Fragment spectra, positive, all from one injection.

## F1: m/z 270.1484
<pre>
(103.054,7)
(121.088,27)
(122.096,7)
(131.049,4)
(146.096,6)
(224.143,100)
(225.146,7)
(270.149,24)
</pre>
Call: Likely formula C17H19NO2 ([M+H]+, ion C17H20NO2+). Estimated probability 1.00. It comes off at 331 s.
Chance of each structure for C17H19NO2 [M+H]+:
- Cc1cc(C)cc(NC(Cc2ccccc2)C(=O)O)c1 (in silico), p=0.12
- 2-(3,4-dimethylanilino)-3-phenylpropanoic acid, Cc1ccc(NC(Cc2ccccc2)C(=O)O)cc1C, p=0.03
- 2-(2,6-dimethylanilino)-3-phenylpropanoic acid, Cc1cccc(C)c1NC(Cc1ccccc1)C(=O)O, p=0.03
- none of these, p=0.82
Fragment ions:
- 270.149 = C17H20NO2+ precursor
- 224.143 = C16H18N+ (CH2O2 lost)
- 146.096 = C10H12N+ (C7H8O2 lost)
- 131.049 = C9H7O+ (C8H13NO lost)
- 122.096 = C8H12N+ (C9H8O2 lost)
- 121.088 = C8H11N+•
- 103.054 = C8H7+ (C9H13NO2 lost)

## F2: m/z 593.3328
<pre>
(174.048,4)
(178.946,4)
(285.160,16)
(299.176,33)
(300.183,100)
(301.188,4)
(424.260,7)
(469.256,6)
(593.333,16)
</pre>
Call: Likely formula C33H44N4O6 ([M+H]+, ion C33H45N4O6+). Estimated probability 0.94. It comes off at 245 s.
Chance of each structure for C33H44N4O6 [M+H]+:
- Urobilinogen, CCC1=C(C)C(Cc2[nH]c(Cc3[nH]c(CC4NC(=O)C(C)=C4CC)c(C)c3CCC(=O)O)c(CCC(=O)O)c2C)NC1=O, p=0.49
- CCC=C(C)C(Cc1[nH]c(C=C2N=C(CC3NC(=O)C(C)=C3CC)C(C)=C2CCC(=O)O)c(CCC(=O)O)c1C)NC=O, p=0.04
- none of these, p=0.47
Fragment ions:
- 593.333 = C33H45N4O6+ precursor
- 300.183 = C18H24N2O2+•
- 299.176 = C18H23N2O2+
- 285.160 = C17H21N2O2+

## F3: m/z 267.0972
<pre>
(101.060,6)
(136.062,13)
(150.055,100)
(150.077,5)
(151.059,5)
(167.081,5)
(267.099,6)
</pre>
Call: Level 4: C12H15N2O5+. It comes off at 24 s.
Fragment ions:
- 267.099 = C12H15N2O5+ precursor
- 167.081 = C8H11N2O2+ (C4H4O3 lost)
- 150.055 = C8H8NO2+ (C4H7NO3 lost)
- 101.060 = C5H9O2+ (C7H6N2O3 lost)

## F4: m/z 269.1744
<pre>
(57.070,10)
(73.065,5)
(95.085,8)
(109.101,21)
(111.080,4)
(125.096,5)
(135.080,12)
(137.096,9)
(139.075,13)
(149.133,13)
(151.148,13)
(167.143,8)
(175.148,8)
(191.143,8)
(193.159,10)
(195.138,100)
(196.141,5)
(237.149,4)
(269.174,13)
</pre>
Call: Likely formula C15H24O4 ([M+H]+, ion C15H25O4+). Estimated probability 0.90. It comes off at 333 s.
Fragment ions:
- 269.174 = C15H25O4+ precursor
- 237.149 = C14H21O3+ (CH4O lost)
- 195.138 = C12H19O2+ (C3H6O2 lost)
- 193.159 = C13H21O+ (C2H4O3 lost)
- 191.143 = C13H19O+ (C2H6O3 lost)
- 175.148 = C13H19+ (C2H6O4 lost)
- 167.143 = C11H19O+ (C4H6O3 lost)
- 151.148 = C11H19+ (C4H6O4 lost)
- 149.133 = C11H17+ (C4H8O4 lost)
- 139.075 = C8H11O2+ (C7H14O2 lost)
- 137.096 = C9H13O+ (C6H12O3 lost)
- 135.080 = C9H11O+ (C6H14O3 lost)
- 125.096 = C8H13O+ (C7H12O3 lost)
- 111.080 = C7H11O+ (C8H14O3 lost)
- 109.101 = C8H13+ (C7H12O4 lost)
- 95.085 = C7H11+ (C8H14O4 lost)
- 73.065 = C4H9O+ (C11H16O3 lost)
- 57.070 = C4H9+

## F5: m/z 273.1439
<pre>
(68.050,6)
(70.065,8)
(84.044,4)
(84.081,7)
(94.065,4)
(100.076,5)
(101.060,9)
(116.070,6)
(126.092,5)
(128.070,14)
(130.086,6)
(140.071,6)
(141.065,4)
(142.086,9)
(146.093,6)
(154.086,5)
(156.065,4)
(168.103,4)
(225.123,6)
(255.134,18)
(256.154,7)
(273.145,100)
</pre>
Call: Best ion formula, uncertain: C12H21N2O5+. Estimated probability 0.80. It comes off at 26 s.
Fragment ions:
- 273.145 = C12H21N2O5+ precursor
- 255.134 = C12H19N2O4+ (H2O lost)
- 225.123 = C11H17N2O3+ (CH4O2 lost)
- 168.103 = C9H14NO2+ (C3H7NO3 lost)
- 156.065 = C7H10NO3+ (C5H11NO2 lost)
- 154.086 = C8H12NO2+ (C4H9NO3 lost)
- 142.086 = C7H12NO2+ (C5H9NO3 lost)
- 141.065 = C6H9N2O2+ (C6H12O3 lost)
- 140.071 = C7H10NO2+ (C5H11NO3 lost)
- 130.086 = C6H12NO2+ (C6H9NO3 lost)
- 128.070 = C6H10NO2+ (C6H11NO3 lost)
- 126.092 = C7H12NO+ (C5H9NO4 lost)
- 116.070 = C5H10NO2+ (C7H11NO3 lost)
- 101.060 = C5H9O2+ (C7H12N2O3 lost)
- 100.076 = C5H10NO+ (C7H11NO4 lost)
- 94.065 = C6H8N+ (C6H13NO5 lost)
- 84.081 = C5H10N+ (C7H11NO5 lost)
- 84.044 = C4H6NO+ (C8H15NO4 lost)
- 70.065 = C4H8N+
- 68.050 = C4H6N+

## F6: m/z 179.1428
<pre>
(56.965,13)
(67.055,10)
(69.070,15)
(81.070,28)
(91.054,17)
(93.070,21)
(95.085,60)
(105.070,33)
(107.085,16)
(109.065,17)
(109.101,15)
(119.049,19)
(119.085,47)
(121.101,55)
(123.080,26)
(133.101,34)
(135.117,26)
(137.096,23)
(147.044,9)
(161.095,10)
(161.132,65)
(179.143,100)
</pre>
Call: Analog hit: Citronellic acid | CC(C)=CCCC(C)CC(=O)O | [M+H-H2O]+ | delta +26.0157 | +C2H2. 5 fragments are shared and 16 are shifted. Ion formula C12H19O+. Probably C2H2 more (two carbons and a double bond); the site is not known. The formula is firmer than the structure. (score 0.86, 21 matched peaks). It comes off at 185 s.
Fragment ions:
- 179.143 = C12H19O+ precursor
- 161.132 = C12H17+ (H2O lost)
- 137.096 = C9H13O+ (C3H6 lost)
- 135.117 = C10H15+ (C2H4O lost)
- 133.101 = C10H13+ (C2H6O lost)
- 123.080 = C8H11O+ (C4H8 lost)
- 121.101 = C9H13+ (C3H6O lost)
- 119.085 = C9H11+ (C3H8O lost)
- 109.101 = C8H13+ (C4H6O lost)
- 109.065 = C7H9O+ (C5H10 lost)
- 107.085 = C8H11+ (C4H8O lost)
- 105.070 = C8H9+ (C4H10O lost)
- 95.085 = C7H11+ (C5H8O lost)
- 93.070 = C7H9+ (C5H10O lost)
- 91.054 = C7H7+ (C5H12O lost)
- 81.070 = C6H9+ (C6H10O lost)
- 69.070 = C5H9+ (C7H10O lost)
- 67.055 = C5H7+ (C7H12O lost)

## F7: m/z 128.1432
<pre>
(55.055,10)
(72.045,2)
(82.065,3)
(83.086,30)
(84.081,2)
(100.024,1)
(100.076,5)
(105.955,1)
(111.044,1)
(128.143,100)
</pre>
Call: The ion is C8H18N+. Likely class: Organonitrogen compounds. Estimated probability 1.00. It comes off at 35 s.
Fragment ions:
- 128.143 = C8H18N+ precursor
- 84.081 = C5H10N+ (C3H8 lost)
- 83.086 = C6H11+ (C2H7N lost)
- 55.055 = C4H7+ (C4H11N lost)

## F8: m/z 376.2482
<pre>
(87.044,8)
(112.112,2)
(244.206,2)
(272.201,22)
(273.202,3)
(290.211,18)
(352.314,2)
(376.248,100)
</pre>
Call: Best ion formula, uncertain: C22H34NO4+. Estimated probability 0.70. It comes off at 247 s.
Fragment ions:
- 376.248 = C22H34NO4+ precursor
- 290.211 = C18H28NO2+ (C4H6O2 lost)
- 272.201 = C18H26NO+ (C4H8O3 lost)
- 244.206 = C17H26N+ (C5H8O4 lost)
- 112.112 = C7H14N+
- 87.044 = C4H7O2+

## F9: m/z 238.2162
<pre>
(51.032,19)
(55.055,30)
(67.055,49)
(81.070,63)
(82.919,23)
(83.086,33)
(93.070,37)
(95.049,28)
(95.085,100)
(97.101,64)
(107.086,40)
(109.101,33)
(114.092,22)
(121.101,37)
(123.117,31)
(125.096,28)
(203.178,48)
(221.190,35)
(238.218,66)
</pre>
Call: The ion is C15H28NO+. Estimated probability 0.96. It comes off at 246 s.
Fragment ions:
- 238.218 = C15H28NO+ precursor
- 221.190 = C15H25O+ (NH3 lost)
- 125.096 = C8H13O+ (C7H15N lost)
- 123.117 = C9H15+ (C6H13NO lost)
- 121.101 = C9H13+ (C6H15NO lost)
- 114.092 = C6H12NO+ (C9H16 lost)
- 109.101 = C8H13+ (C7H15NO lost)
- 107.086 = C8H11+ (C7H17NO lost)
- 97.101 = C7H13+ (C8H15NO lost)
- 95.085 = C7H11+ (C8H17NO lost)
- 95.049 = C6H7O+ (C9H21N lost)
- 93.070 = C7H9+ (C8H19NO lost)
- 83.086 = C6H11+ (C9H17NO lost)
- 81.070 = C6H9+ (C9H19NO lost)
- 67.055 = C5H7+ (C10H21NO lost)
- 55.055 = C4H7+ (C11H21NO lost)

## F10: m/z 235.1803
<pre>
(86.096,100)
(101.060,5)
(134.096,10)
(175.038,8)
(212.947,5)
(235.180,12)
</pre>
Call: Likely formula C14H22N2O ([M+H]+, ion C14H23N2O+). Estimated probability 0.97. It comes off at 134 s.
Fragment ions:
- 235.180 = C14H23N2O+ precursor
- 134.096 = C9H12N+ (C5H11NO lost)
- 86.096 = C5H12N+ (C9H11NO lost)

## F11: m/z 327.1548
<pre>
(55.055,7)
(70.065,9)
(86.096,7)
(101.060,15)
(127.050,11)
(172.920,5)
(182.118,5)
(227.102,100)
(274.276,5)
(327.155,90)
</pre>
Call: The ion is C15H23N2O6+. Estimated probability 0.99. It comes off at 35 s.
Fragment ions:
- 327.155 = C15H23N2O6+ precursor
- 227.102 = C10H15N2O4+ (C5H8O2 lost)
- 182.118 = C10H16NO2+ (C5H7NO4 lost)
- 127.050 = C5H7N2O2+
- 101.060 = C5H9O2+
- 86.096 = C5H12N+
- 70.065 = C4H8N+
- 55.055 = C4H7+

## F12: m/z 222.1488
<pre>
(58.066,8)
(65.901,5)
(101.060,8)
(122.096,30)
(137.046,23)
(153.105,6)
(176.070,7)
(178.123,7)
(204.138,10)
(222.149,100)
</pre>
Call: The ion is C13H20NO2+. Estimated probability 0.92. It comes off at 45 s.
Fragment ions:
- 222.149 = C13H20NO2+ precursor
- 204.138 = C13H18NO+ (H2O lost)
- 178.123 = C11H16NO+ (C2H4O lost)
- 122.096 = C8H12N+ (C5H8O2 lost)
- 101.060 = C5H9O2+ (C8H11N lost)
- 58.066 = C3H8N+ (C10H12O2 lost)

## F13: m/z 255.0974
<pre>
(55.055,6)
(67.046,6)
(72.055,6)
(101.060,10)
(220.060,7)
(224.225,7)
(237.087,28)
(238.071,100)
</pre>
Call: The ion is C11H15N2O5+. Estimated probability 1.00. It comes off at 130 s.
Fragment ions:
- 238.071 = C11H12NO5+ (NH3 lost)
- 237.087 = C11H13N2O4+ (H2O lost)
- 220.060 = C11H10NO4+ (H2O + NH3 lost)
- 101.060 = C5H9O2+ (C6H6N2O3 lost)
- 55.055 = C4H7+

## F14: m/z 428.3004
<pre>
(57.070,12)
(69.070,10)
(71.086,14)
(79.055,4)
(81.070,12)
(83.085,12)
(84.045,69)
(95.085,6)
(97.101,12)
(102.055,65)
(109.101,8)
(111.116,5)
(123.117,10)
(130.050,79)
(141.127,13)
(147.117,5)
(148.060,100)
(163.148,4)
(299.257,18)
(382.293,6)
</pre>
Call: Likely formula C23H41NO6 ([M+H]+, ion C23H42NO6+). Likely class: Carboxylic acids and derivatives. Estimated probability 0.92. It comes off at 368 s.
Fragment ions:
- 299.257 = C18H35O3+ (C5H7NO3 lost)
- 163.148 = C12H19+
- 148.060 = C5H10NO4+
- 147.117 = C11H15+
- 141.127 = C9H17O+
- 130.050 = C5H8NO3+
- 123.117 = C9H15+
- 111.116 = C8H15+
- 109.101 = C8H13+
- 102.055 = C4H8NO2+
- 97.101 = C7H13+
- 95.085 = C7H11+
- 84.045 = C4H6NO+
- 83.085 = C6H11+
- 81.070 = C6H9+
- 79.055 = C6H7+
- 71.086 = C5H11+
- 69.070 = C5H9+
- 57.070 = C4H9+

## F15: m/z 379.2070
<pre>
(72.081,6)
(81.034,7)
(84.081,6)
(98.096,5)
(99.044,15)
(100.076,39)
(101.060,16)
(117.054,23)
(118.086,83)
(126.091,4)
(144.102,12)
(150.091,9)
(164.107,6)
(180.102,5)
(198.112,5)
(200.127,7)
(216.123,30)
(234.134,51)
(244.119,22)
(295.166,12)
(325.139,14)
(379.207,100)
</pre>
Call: Likely formula C16H30N2O8 ([M+H]+, ion C16H31N2O8+). Estimated probability 0.95. It comes off at 28 s.
Chance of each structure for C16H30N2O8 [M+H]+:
- CC(C)C(NC(=O)C(NCC(=O)C(O)C(O)C(O)CO)C(C)C)C(=O)O (in silico), p=0.14
- none of these, p=0.86
Fragment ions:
- 379.207 = C16H31N2O8+ precursor
- 295.166 = C15H23N2O4+ (CH8O4 lost)
- 244.119 = C11H18NO5+ (C5H13NO3 lost)
- 234.134 = C10H20NO5+ (C6H11NO3 lost)
- 216.123 = C10H18NO4+ (C6H13NO4 lost)
- 198.112 = C10H16NO3+ (C6H15NO5 lost)
- 180.102 = C10H14NO2+ (C6H17NO6 lost)
- 164.107 = C10H14NO+
- 150.091 = C9H12NO+
- 144.102 = C7H14NO2+
- 126.091 = C7H12NO+
- 118.086 = C5H12NO2+
- 117.054 = C5H9O3+
- 101.060 = C5H9O2+
- 100.076 = C5H10NO+
- 99.044 = C5H7O2+
- 98.096 = C6H12N+
- 84.081 = C5H10N+
- 81.034 = C5H5O+
- 72.081 = C4H10N+

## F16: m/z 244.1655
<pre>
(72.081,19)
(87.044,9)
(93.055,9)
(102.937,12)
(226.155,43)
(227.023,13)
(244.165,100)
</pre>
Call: Best ion formula, uncertain: C11H22N3O3+. Estimated probability 0.77. It comes off at 108 s.
Fragment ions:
- 244.165 = C11H22N3O3+ precursor
- 226.155 = C11H20N3O2+ (H2O lost)
- 93.055 = C3H9O3+ (C8H13N3 lost)
- 87.044 = C4H7O2+ (C7H15N3O lost)
- 72.081 = C4H10N+ (C7H12N2O3 lost)

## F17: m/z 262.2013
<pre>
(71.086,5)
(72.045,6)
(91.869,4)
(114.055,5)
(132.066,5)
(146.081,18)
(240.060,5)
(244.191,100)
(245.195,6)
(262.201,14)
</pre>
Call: Likely formula C13H27NO4 ([M+H]+, ion C13H28NO4+). Estimated probability 0.97. It comes off at 179 s.
Fragment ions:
- 262.201 = C13H28NO4+ precursor
- 244.191 = C13H26NO3+ (H2O lost)
- 146.081 = C6H12NO3+ (C7H16O lost)
- 132.066 = C5H10NO3+ (C8H18O lost)
- 114.055 = C5H8NO2+ (C8H20O2 lost)
- 72.045 = C3H6NO+ (C10H22O3 lost)
- 71.086 = C5H11+ (C8H17NO4 lost)

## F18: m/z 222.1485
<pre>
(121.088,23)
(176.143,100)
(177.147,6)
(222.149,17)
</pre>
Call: The ion is C13H20NO2+. Estimated probability 1.00. It comes off at 303 s.
Fragment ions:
- 222.149 = C13H20NO2+ precursor
- 176.143 = C12H18N+ (CH2O2 lost)
- 121.088 = C8H11N+•

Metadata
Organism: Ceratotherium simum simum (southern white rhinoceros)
Mass spectrometer: Q Exactive
Extract: methanol-water (1:1)
Setting: zoo
Health: healthy
Method: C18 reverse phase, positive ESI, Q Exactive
Latitude and longitude as deposited: 32.88 N, 117.23 W
Material: feces
Sex: female
Title: SD Zoo - Rhino fecal samples 2019
